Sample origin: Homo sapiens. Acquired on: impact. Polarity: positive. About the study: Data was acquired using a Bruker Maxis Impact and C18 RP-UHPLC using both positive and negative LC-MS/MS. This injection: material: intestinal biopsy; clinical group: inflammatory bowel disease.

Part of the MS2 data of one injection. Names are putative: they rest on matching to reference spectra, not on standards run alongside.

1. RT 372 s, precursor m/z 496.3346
[86.0947, 457] [C5H12N+]  [104.1053, 2334] [C5H14NO+]  [124.9974, 761]  [184.0706, 9999]  [185.0747, 742]  [258.1060, 262]  [313.2695, 600] [C19H37O3+]  [478.3245, 372]  [496.3343, 1274] [C24H51NO7P+ (precursor)]
Call: The ion is C24H51NO7P+.

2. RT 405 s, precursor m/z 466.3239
[155.0085, 669] [C3H8O5P+]  [294.3123, 9999] [C20H40N+]  [295.3152, 2417]  [296.3182, 202]  [312.3220, 2203] [C20H42NO+]  [313.3225, 509]  [392.2861, 574]  [448.3156, 435] [C23H47NO5P+ (loss of H2O)]  [466.3237, 1218] [C23H49NO6P+ (precursor)]
Call: C23H49NO6P+; most likely C23H48NO6P as [M+H]+. No structure assigned. Likely class: Glycerophospholipids.
Structure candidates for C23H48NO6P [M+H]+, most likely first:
CCCCCCCCC=CCCCCCCCCNCCOP(=O)(O)OCC(O)CO (in silico) 9%
something else 91%

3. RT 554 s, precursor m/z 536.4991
[250.2500, 1071] [C17H32N+]  [251.2536, 278]  [256.2612, 277]  [262.2493, 9999] [C18H32N+]  [263.2525, 1852]  [264.2643, 1241]  [280.2603, 1238] [C18H34NO+]  [281.2624, 325]  [282.2729, 348]  [518.4901, 310]
Call: C34H66NO3+; most likely C34H65NO3 as [M+H]+. No structure assigned. Likely class: Sphingolipids.

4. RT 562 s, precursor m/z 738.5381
[119.0835, 1014] [C9H11+]  [121.0984, 586]  [203.1776, 734] [C15H23+]  [280.2956, 649]  [293.2799, 1077] [C20H37O+]  [361.2691, 9999] [C23H37O3+]  [362.2717, 2121]  [378.2697, 1737]  [597.5149, 782]  [738.5379, 774] [C42H77NO7P+ (precursor)]
Call: The ion is C42H77NO7P+.

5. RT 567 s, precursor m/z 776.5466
[146.9783, 1189]  [184.0694, 1555]  [307.2930, 893]  [385.2695, 9999]  [386.2727, 2668]  [387.2778, 676]  [392.2875, 1715] [C20H43NO4P+]  [597.4829, 850]  [635.5312, 1001]  [721.4739, 947]
Call: The ion is C45H79NO7P+.

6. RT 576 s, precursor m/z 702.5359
[265.2461, 712]  [266.2764, 717]  [279.2643, 1509]  [313.2704, 1802] [C19H37O3+]  [339.2853, 9999] [C21H39O3+]  [340.2887, 2462]  [364.2601, 886]  [560.4959, 580]  [561.5145, 1152]  [562.5117, 1310]
Call: Lipid PE O-34:2 (C39H76NO7P, [M+H]+); chains and positions are not fixed.

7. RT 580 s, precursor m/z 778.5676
[184.0702, 7265]  [307.2956, 1118] [C21H39O+]  [361.2696, 3391] [C23H37O3+]  [387.2847, 9999]  [388.2874, 2610]  [389.2968, 1683]  [392.2859, 1401]  [637.5461, 1831]  [732.4968, 1167]  [775.5375, 1157]
Call: The ion is C45H81NO7P+.

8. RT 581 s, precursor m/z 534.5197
[252.2643, 1603]  [264.2647, 9999]  [265.2680, 1398]  [278.2824, 581]  [282.2758, 2439] [C18H36NO+]  [283.2812, 584]  [299.3019, 258]
Call: Cer 18:1;O2/17:0, C35H69NO3, [M+H-H2O]+ (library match).

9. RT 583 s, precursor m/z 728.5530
[95.0838, 718] [C7H11+]  [184.0694, 603]  [307.2998, 1216] [C21H39O+]  [337.2700, 9999] [C21H37O3+]  [338.2716, 2751]  [339.2871, 3081] [C21H39O3+]  [340.2889, 983]  [365.3047, 681] [C23H41O3+]  [392.2888, 1727] [C20H43NO4P+]  [587.5322, 1517]
Call: The ion is C41H79NO7P+.

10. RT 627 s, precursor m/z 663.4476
[383.1357, 583] [C22H24O4P+]  [439.1982, 3310] [C26H32O4P+]  [440.2026, 1165]  [495.2599, 9999] [C30H40O4P+]  [496.2626, 3073]  [551.3231, 5239] [C34H48O4P+]  [552.3291, 2140]  [607.3831, 3576] [C38H56O4P+ (loss of C4H8)]  [608.3853, 1568]  [663.4481, 986] [C42H64O4P+ (precursor)]
Call: The ion is C42H64O4P+. Likely class: Organic phosphoric acids and derivatives.

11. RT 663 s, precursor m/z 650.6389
[90.9737, 256]  [252.2661, 1307] [C17H34N+]  [264.2658, 9999] [C18H34N+]  [265.2684, 1874]  [282.2780, 1645] [C18H36NO+]  [283.2765, 535]  [368.3843, 360]  [632.6279, 995]  [633.6427, 500]
Call: Level 3: C42H83NO3 | [M+H]+ | Cer 18:1;O2/24:0 or isomer. Double-bond positions are not determined.
